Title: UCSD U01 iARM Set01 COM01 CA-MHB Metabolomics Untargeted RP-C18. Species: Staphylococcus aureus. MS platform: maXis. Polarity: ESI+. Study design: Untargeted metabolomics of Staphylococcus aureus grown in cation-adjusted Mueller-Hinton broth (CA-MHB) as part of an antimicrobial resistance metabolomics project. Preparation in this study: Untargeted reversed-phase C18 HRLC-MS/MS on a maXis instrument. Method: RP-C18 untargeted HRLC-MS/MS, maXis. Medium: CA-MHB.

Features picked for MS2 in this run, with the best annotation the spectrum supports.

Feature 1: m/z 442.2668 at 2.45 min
tall [>25%]:
244.1332 230.1157 147.0808 [C10H11O+]
medium [5-25%]:
231.1173 227.1055 213.0897 197.1307 185.1694 173.1313 [C13H17+] 169.1378 133.0673 130.0533 86.1019 70.0708
C20H36N5O6+; most likely C20H35N5O6 as [M+H]+. No structure assigned.
Chance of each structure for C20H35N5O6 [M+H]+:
  CCC(C)C(N)C(=O)NC(C(=O)N1CCCC1C(=O)NC(CC(N)=O)C(=O)O)C(C)C (in silico), p=0.08
  CC(C)CC(N)C(=O)NC(C(=O)N1CCCC1C(=O)NC(CC(N)=O)C(=O)O)C(C)C (in silico), p=0.04
  other, p=0.88

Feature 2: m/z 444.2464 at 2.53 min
tall [>25%]:
244.1317 173.1320 [C13H17+] 147.0804 [C10H11O+]
medium [5-25%]:
245.1349 227.1052 169.1370 130.0540 86.1018 70.0713
C19H34N5O7+; most likely C19H33N5O7 as [M+H]+. No structure assigned.
Chance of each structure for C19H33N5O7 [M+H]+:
  CCC(C)C(NC(=O)C(N)CO)C(=O)N1CCCC1C(=O)NC(CCC(N)=O)C(=O)O (in silico), p=0.13
  CC(C)CC(NC(=O)C(N)CO)C(=O)N1CCCC1C(=O)NC(CCC(N)=O)C(=O)O (in silico), p=0.06
  other, p=0.81

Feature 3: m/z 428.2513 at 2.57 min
tall [>25%]:
244.1319 147.0802 [C10H11O+]
medium [5-25%]:
245.1341 227.1074 [C15H15O2+] 157.1381 130.0546 86.1025 70.0716
C19H34N5O6+; most likely C19H33N5O6 as [M+H]+. No structure assigned.
Chance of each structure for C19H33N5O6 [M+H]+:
  CCC(C)C(NC(=O)C(C)N)C(=O)N1CCCC1C(=O)NC(CCC(N)=O)C(=O)O (in silico), p=0.13
  CC(C)CC(NC(=O)C(C)N)C(=O)N1CCCC1C(=O)NC(CCC(N)=O)C(=O)O (in silico), p=0.08
  other, p=0.79

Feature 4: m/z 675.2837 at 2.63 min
tall [>25%]:
332.1473
medium [5-25%]:
333.1500 314.1372 245.0797 235.0955 217.0844 185.0960 [C13H13O+] 157.1008 [C12H13+]
short [<5%]:
431.2145 344.1478 227.0691
C27H43N6O14+; most likely C27H42N6O14 as [M+H]+. No structure assigned. Class: Polypeptides.

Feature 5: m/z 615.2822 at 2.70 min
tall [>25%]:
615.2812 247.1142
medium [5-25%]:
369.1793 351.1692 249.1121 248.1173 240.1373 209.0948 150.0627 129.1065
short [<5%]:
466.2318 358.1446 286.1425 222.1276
C26H43N6O9S+; most likely C26H42N6O9S as [M+H]+. No structure assigned. Class: Polypeptides.
Chance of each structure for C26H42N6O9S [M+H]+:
  CSCCC(NC(=O)C1CCCN1C(=O)C(CCC(=O)O)NC(=O)C(CCCCN)NC(=O)C1CCC(=O)N1)C(=O)O (in silico), p=0.23
  other, p=0.77

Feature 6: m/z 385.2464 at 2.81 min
tall [>25%]:
286.1801 272.1640 [C17H22NO2+] 215.1429 [C15H19O+] 211.1484 [C16H19+] 197.1315 [C15H17+] 183.1532 169.1370 155.0861 [C12H11+] 127.0907 70.0718
medium [5-25%]:
244.1699 [C16H22NO+] 189.1268 [C13H17O+] 110.0767 86.1022
C18H33N4O5+; most likely C18H32N4O5 as [M+H]+. No structure assigned.

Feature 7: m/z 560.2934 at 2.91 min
tall [>25%]:
231.1007 [C14H15O3+] 217.1214 [C14H17O2+] 203.1060 [C13H15O2+]
medium [5-25%]:
330.2061 [C20H28NO3+] 232.1032 218.1245 86.1025 70.0712
C24H42N5O10+; most likely C24H41N5O10 as [M+H]+. No structure assigned.
Chance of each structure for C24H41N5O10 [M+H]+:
  CCC(C)C(NC(=O)C(CCC(=O)O)NC(=O)C(N)C(C)O)C(=O)N1CCCC1C(=O)NC(C(=O)O)C(C)O (in silico), p=0.12
  CC(C)CC(NC(=O)C(CCC(=O)O)NC(=O)C(N)C(C)O)C(=O)N1CCCC1C(=O)NC(C(=O)O)C(C)O (in silico), p=0.07
  other, p=0.81

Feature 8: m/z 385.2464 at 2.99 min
tall [>25%]:
215.1425 [C15H19O+] 155.0859 [C12H11+] 127.0910
medium [5-25%]:
272.1637 [C17H22NO2+] 216.1456 169.1373 86.1020 70.0713
C18H33N4O5+; most likely C18H32N4O5 as [M+H]+. No structure assigned.
Chance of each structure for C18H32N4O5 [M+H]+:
  CC(C)CC(N)C(=O)NCC(=O)N1CCCC1C(=O)NC(C(=O)O)C(C)C (in silico), p=0.09
  CCC(C)C(N)C(=O)NCC(=O)N1CCCC1C(=O)NC(C(=O)O)C(C)C (in silico), p=0.07
  other, p=0.84

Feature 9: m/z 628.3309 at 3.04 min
tall [>25%]:
415.2206 284.1267
medium [5-25%]:
416.2237 318.1679 302.1371 285.1302 261.1472 256.1320 244.1333 [C15H18NO2+] 243.1370 214.1221 [C14H16NO+] 187.0748 [C12H11O2+] 186.1275 [C13H16N+] 155.0859 [C12H11+]
C27H46N7O10+; most likely C27H45N7O10 as [M+H]+. No structure assigned.
Chance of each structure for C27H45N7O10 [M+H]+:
  CCC(C)C(NC(=O)C(CCC(=O)O)NC(=O)CNC(=O)C1CCCN1C(=O)C(NC(=O)C(N)CC(N)=O)C(C)C)C(=O)O (in silico), p=0.08
  CC(C)CC(NC(=O)C(CCC(=O)O)NC(=O)CNC(=O)C1CCCN1C(=O)C(NC(=O)C(N)CC(N)=O)C(C)C)C(=O)O (in silico), p=0.03
  other, p=0.89

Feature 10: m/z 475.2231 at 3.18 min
tall [>25%]:
229.1577 171.0803 [C12H11O+]
medium [5-25%]:
230.1611 219.0829 [C13H15OS+] 183.1533 70.0715
short [<5%]:
153.0699 104.0578
The ion is C20H35N4O7S+.

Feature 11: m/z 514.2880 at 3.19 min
tall [>25%]:
229.1577
medium [5-25%]:
230.1609 187.0748 [C12H11O2+] 159.0809 [C11H11O+] 70.0716
short [<5%]:
183.1523
The ion is C23H40N5O8+.

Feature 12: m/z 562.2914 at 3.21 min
tall [>25%]:
229.1580 [C16H21O+]
medium [5-25%]:
360.1977 230.1606 203.1060 [C13H15O2+] 185.0959 [C13H13O+] 175.1112 [C12H15O+] 130.0910 104.0578 70.0713
short [<5%]:
316.1349
C24H44N5O8S+; most likely C24H43N5O8S as [M+H]+. No structure assigned.
